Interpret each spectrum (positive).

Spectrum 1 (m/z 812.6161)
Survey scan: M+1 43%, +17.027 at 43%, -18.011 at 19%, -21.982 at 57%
86.096 30
184.052 22
184.073 999 C5H15NO4P+
222.014 44
812.622 143 C46H87NO8P+ (precursor)
Result: Fragments are those of a phosphatidylcholine. Mass fits PC 38:3, C46H86NO8P, as [M+H]+. Only the total of carbons and double bonds is known. Retention 14.6 min. Energy setting: 30.

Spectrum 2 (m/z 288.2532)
88.076 394 C4H10NO+
100.995 132
106.086 999 C4H12NO2+
227.199 189
288.253 262 C16H34NO3+ (precursor)
Result: Lauryl diethanolamide, CCCCCCCCCCCC(=O)N(CCO)CCO or a close isomer (C16H33NO3, [M+H]+). Retention 14.6 min. Energy setting: 30.
Possible structures for C16H33NO3 [M+H]+ (probability): Lauryl diethanolamide, CCCCCCCCCCCC(=O)N(CCO)CCO 16% | something else 84%

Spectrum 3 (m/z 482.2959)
59.060 168
89.060 999 C4H9O2+
129.066 186
133.086 719 C6H13O3+
177.112 283 C8H17O4+
217.182 214 C15H23N+•
283.174 439 C12H27O7+
285.012 189
411.366 195
Result: Composition C22H44NO10+; not identified further. Retention 14.6 min. Energy setting: 30.

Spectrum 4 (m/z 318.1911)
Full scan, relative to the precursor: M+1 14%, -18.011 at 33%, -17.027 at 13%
71.929 508
97.065 821 C6H9O+
99.044 999 C5H7O2+
101.060 855 C5H9O2+
113.059 450 C6H9O2+
Result: Composition C15H28NO6+; not identified further. Retention 14.6 min. Energy setting: 30.

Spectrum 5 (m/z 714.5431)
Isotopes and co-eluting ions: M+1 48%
81.070 109 C6H9+
95.086 100 C7H11+
135.067 60
249.221 56 C17H29O+
294.316 83 C20H40N+
307.302 48
323.258 999 C20H35O3+
337.273 273 C21H37O3+
392.294 200 C27H38NO+
Result: Composition C40H77NO7P+; not identified further. Class: Glycerophospholipids. Retention 14.6 min. Energy setting: 30.

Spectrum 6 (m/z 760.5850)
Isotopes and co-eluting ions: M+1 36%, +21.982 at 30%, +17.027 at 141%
85.101 492 C6H13+
96.097 267
184.074 709 C5H15NO4P+
404.197 253
439.269 303
591.570 999 C39H75O3+
Result: Lipid: PC 34:1 (C42H82NO8P, [M+H]+). Sum composition; the individual chains are not resolved. Retention 14.6 min. Energy setting: 30.

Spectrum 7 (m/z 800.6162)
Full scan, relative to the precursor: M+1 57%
86.096 32
184.073 999 C5H15NO4P+
Result: C45H87NO8P+; most likely C45H86NO8P as [M+H]+. No structure assigned. Retention 14.6 min. Energy setting: 30.

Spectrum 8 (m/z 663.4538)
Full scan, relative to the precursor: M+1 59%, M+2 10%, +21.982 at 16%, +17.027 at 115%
383.141 40 C22H24O4P+
439.203 245 C26H32O4P+
495.266 999 C30H40O4P+
496.269 52
551.328 554 C34H48O4P+
552.334 37
607.391 228 C38H56O4P+
663.461 34
Result: Putatively Tris(2,4-di-tert-butylphenyl)phosphate (C42H63O4P, [M+H]+): CC(C)(C)c1ccc(OP(=O)(Oc2ccc(C(C)(C)C)cc2C(C)(C)C)Oc2ccc(C(C)(C)C)cc2C(C)(C)C)c(C(C)(C)C)c1 Regioisomers cannot be ruled out by MS2. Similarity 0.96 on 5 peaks. Retention 14.6 min. Energy setting: 30.

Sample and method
Organism: Caenorhabditis elegans
Acquired on: Thermo Orbitrap ID-X Tribrid
Sample metadata: material: whole worms (day 1 adults); medium: NGM plates with OP50, 51 mM NaCl; genotype: osm-8(dr170) mutant; time: day 1 adult; method: positive mode lipidomics, C18; chromatography: Reversed phase; Thermo Accucore Vanquish C18+ UHPLC (100 x 2.1mm, 1.5um)
Dataset: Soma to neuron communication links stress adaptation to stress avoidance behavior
